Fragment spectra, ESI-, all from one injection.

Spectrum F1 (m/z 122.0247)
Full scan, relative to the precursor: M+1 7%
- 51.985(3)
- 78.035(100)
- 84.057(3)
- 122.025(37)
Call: C6H4NO2-; most likely C6H5NO2 as [M-H]-. No structure assigned. (p = 0.98). Retention time: 1009 s. Energy setting: 40.
Chance of each structure for C6H5NO2 [M-H]-: nicotinic acid, O=C(O)c1cccnc1 (41%) | Isonicotinic acid, O=C(O)c1ccncc1 (12%) | 5-cyanopenta-2,4-dienoic acid, N#CC=CC=CC(=O)O (4%) | something else (43%)
Assigned peaks: 122.025 precursor | 78.035 C5H4N- loss of CO2

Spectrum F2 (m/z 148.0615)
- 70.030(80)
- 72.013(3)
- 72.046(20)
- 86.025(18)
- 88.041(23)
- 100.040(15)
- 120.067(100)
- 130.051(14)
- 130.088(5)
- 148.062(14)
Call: The ion is C5H10NO4-. (p = 1.00). Retention time: 1009 s. Energy setting: 40.
Assigned peaks: 148.062 precursor | 130.051 C5H8NO3- loss of H2O | 120.067 C4H10NO3- loss of CO | 100.040 C4H6NO2- loss of CH4O2 | 88.041 C3H6NO2- loss of C2H4O2 | 86.025 C3H4NO2- loss of C2H6O2 | 72.046 C3H6NO- loss of C2H4O3 | 70.030 C3H4NO- loss of C2H6O3

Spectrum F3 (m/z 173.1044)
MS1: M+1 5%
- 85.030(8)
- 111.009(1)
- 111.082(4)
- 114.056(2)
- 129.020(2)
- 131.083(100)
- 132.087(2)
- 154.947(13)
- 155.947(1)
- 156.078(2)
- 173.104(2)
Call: [M-H]- of C6H14N4O2: Arginine, NC(N)=NCCCC(N)C(=O)O. Likely class: Carboxylic acids and derivatives. (p = 0.90). Retention time: 1009 s. Energy setting: 40.
Chance of each structure for C6H14N4O2 [M-H]-: Arginine, NC(N)=NCCCC(N)C(=O)O (90%) | something else (10%)
Assigned peaks: 173.104 precursor | 131.083 C5H11N2O2- loss of CH2N2 | 85.030 C4H5O2- loss of C2H8N4

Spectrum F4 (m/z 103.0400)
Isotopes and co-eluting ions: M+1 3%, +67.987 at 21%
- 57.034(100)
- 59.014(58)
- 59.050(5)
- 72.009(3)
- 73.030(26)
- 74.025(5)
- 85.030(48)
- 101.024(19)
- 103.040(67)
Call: The ion is C4H7O3-. (p = 1.00). Retention time: 1011 s. Energy setting: 40.
Assigned peaks: 103.040 precursor | 85.030 C4H5O2- loss of H2O | 73.030 C3H5O2- loss of CH2O | 59.050 C3H7O- loss of CO2 | 59.014 C2H3O2- loss of C2H4O | 57.034 C3H5O- loss of CH2O2

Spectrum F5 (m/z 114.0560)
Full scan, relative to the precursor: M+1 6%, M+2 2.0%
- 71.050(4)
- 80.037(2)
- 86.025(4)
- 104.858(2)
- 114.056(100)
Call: C5H8NO2-; most likely C5H9NO2 as [M-H]-. No structure assigned. (p = 0.94). Retention time: 1012 s. Energy setting: 40.
Assigned peaks: 114.056 precursor | 86.025 C3H4NO2- loss of C2H4 | 71.050 C4H7O- loss of HNCO

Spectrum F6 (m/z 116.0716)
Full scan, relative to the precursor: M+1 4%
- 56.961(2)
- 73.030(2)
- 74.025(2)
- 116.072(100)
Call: The ion is C5H10NO2-. (p = 1.00). Retention time: 1019 s. Energy setting: 40.
Assigned peaks: 116.072 precursor | 74.025 C2H4NO2- loss of C3H6 | 73.030 C3H5O2- loss of C2H5N

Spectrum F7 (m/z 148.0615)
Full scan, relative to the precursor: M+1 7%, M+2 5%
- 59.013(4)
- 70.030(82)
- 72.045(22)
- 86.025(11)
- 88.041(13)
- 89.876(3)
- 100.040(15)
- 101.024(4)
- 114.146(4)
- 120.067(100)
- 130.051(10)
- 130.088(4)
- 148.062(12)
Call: The ion is C5H10NO4-. (p = 1.00). Retention time: 1021 s. Energy setting: 40.
Assigned peaks: 148.062 precursor | 130.051 C5H8NO3- loss of H2O | 120.067 C4H10NO3- loss of CO | 100.040 C4H6NO2- loss of CH4O2 | 88.041 C3H6NO2- loss of C2H4O2 | 86.025 C3H4NO2- loss of C2H6O2 | 72.045 C3H6NO- loss of C2H4O3 | 70.030 C3H4NO- loss of C2H6O3 | 59.013 C2H3O2- loss of C3H7NO2

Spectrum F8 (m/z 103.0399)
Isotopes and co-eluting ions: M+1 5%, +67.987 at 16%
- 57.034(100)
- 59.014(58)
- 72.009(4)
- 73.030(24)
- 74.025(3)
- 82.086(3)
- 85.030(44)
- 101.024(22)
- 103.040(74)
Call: The ion is C4H7O3-. (p = 1.00). Retention time: 1023 s. Energy setting: 40.
Assigned peaks: 103.040 precursor | 85.030 C4H5O2- loss of H2O | 73.030 C3H5O2- loss of CH2O | 59.014 C2H3O2- loss of C2H4O | 57.034 C3H5O- loss of CH2O2

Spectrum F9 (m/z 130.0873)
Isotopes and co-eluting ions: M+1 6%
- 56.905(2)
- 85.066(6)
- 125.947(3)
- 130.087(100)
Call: The ion is C6H12NO2-. (p = 1.00). Retention time: 1029 s. Energy setting: 40.
Assigned peaks: 130.087 precursor | 85.066 C5H9O- loss of CH3NO

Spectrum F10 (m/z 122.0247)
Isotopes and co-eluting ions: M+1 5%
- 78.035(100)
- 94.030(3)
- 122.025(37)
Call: C6H4NO2-; most likely C6H5NO2 as [M-H]-. No structure assigned. Likely class: Pyridines and derivatives. (p = 0.99). Retention time: 1033 s. Energy setting: 40.
Chance of each structure for C6H5NO2 [M-H]-: nicotinic acid, O=C(O)c1cccnc1 (18%) | Isonicotinic acid, O=C(O)c1ccncc1 (10%) | something else (72%)
Assigned peaks: 122.025 precursor | 78.035 C5H4N- loss of CO2

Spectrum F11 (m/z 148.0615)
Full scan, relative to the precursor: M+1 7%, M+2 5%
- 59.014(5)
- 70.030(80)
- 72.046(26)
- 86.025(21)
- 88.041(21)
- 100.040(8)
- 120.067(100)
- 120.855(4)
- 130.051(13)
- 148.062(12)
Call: The ion is C5H10NO4-. (p = 1.00). Retention time: 1033 s. Energy setting: 40.
Assigned peaks: 148.062 precursor | 130.051 C5H8NO3- loss of H2O | 120.067 C4H10NO3- loss of CO | 100.040 C4H6NO2- loss of CH4O2 | 88.041 C3H6NO2- loss of C2H4O2 | 86.025 C3H4NO2- loss of C2H6O2 | 72.046 C3H6NO- loss of C2H4O3 | 70.030 C3H4NO- loss of C2H6O3 | 59.014 C2H3O2- loss of C3H7NO2

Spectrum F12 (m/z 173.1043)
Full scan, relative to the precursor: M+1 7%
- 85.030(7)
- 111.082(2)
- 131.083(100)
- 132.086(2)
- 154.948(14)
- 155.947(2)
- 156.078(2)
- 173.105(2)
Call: [M-H]- of C6H14N4O2: Arginine, NC(N)=NCCCC(N)C(=O)O. Likely class: Carboxylic acids and derivatives. (p = 0.90). Retention time: 1033 s. Energy setting: 40.
Chance of each structure for C6H14N4O2 [M-H]-: Arginine, NC(N)=NCCCC(N)C(=O)O (90%) | something else (10%)
Assigned peaks: 173.105 precursor | 131.083 C5H11N2O2- loss of CH2N2 | 85.030 C4H5O2- loss of C2H8N4

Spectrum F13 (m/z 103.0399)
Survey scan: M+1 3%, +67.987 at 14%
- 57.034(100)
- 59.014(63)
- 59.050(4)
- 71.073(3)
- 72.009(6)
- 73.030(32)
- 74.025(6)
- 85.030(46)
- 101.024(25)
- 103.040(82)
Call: The ion is C4H7O3-. (p = 1.00). Retention time: 1035 s. Energy setting: 40.
Assigned peaks: 103.040 precursor | 85.030 C4H5O2- loss of H2O | 73.030 C3H5O2- loss of CH2O | 59.050 C3H7O- loss of CO2 | 59.014 C2H3O2- loss of C2H4O | 57.034 C3H5O- loss of CH2O2

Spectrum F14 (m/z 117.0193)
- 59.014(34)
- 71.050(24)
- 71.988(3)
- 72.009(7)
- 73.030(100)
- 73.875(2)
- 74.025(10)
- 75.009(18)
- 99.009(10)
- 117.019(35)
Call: The ion is C4H5O4-. (p = 1.00). Retention time: 1036 s. Energy setting: 40.
Assigned peaks: 117.019 precursor | 99.009 C4H3O3- loss of H2O | 75.009 C2H3O3- loss of C2H2O | 73.030 C3H5O2- loss of CO2 | 59.014 C2H3O2- loss of C2H2O2

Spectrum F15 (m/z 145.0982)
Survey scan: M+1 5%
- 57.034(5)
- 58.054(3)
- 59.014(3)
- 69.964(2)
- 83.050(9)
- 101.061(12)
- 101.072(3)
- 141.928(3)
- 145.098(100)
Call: C6H13N2O2-; most likely C6H14N2O2 as [M-H]-. No structure assigned. (p = 0.82). Retention time: 1038 s. Energy setting: 40.
Assigned peaks: 145.098 precursor | 101.072 C4H9N2O- loss of C2H4O | 101.061 C5H9O2- loss of CH4N2 | 83.050 C5H7O- loss of CH6N2O | 59.014 C2H3O2- loss of C4H10N2 | 57.034 C3H5O- loss of C3H8N2O

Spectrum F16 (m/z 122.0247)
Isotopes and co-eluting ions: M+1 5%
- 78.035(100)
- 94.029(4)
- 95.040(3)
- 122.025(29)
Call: C6H4NO2-; most likely C6H5NO2 as [M-H]-. No structure assigned. (p = 0.98). Retention time: 1045 s. Energy setting: 40.
Chance of each structure for C6H5NO2 [M-H]-: nicotinic acid, O=C(O)c1cccnc1 (36%) | Isonicotinic acid, O=C(O)c1ccncc1 (5%) | something else (59%)
Assigned peaks: 122.025 precursor | 94.029 C5H4NO- loss of CO | 78.035 C5H4N- loss of CO2

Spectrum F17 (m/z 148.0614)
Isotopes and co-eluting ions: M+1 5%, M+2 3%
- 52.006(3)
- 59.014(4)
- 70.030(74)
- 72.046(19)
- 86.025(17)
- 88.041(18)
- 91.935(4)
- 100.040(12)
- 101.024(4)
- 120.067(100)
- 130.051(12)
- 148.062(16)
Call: The ion is C5H10NO4-. (p = 1.00). Retention time: 1045 s. Energy setting: 40.
Assigned peaks: 148.062 precursor | 130.051 C5H8NO3- loss of H2O | 120.067 C4H10NO3- loss of CO | 100.040 C4H6NO2- loss of CH4O2 | 88.041 C3H6NO2- loss of C2H4O2 | 86.025 C3H4NO2- loss of C2H6O2 | 72.046 C3H6NO- loss of C2H4O3 | 70.030 C3H4NO- loss of C2H6O3 | 59.014 C2H3O2- loss of C3H7NO2

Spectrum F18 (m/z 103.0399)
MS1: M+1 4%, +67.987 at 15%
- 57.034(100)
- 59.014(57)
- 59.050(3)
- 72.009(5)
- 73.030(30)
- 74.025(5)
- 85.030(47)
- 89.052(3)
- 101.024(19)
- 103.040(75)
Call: The ion is C4H7O3-. (p = 1.00). Retention time: 1047 s. Energy setting: 40.
Assigned peaks: 103.040 precursor | 85.030 C4H5O2- loss of H2O | 73.030 C3H5O2- loss of CH2O | 59.014 C2H3O2- loss of C2H4O | 57.034 C3H5O- loss of CH2O2

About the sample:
Source: Mus musculus
Acquired on: Thermo Q Exactive Orbitrap
Extract: 80% methanol
Material: T cells
Run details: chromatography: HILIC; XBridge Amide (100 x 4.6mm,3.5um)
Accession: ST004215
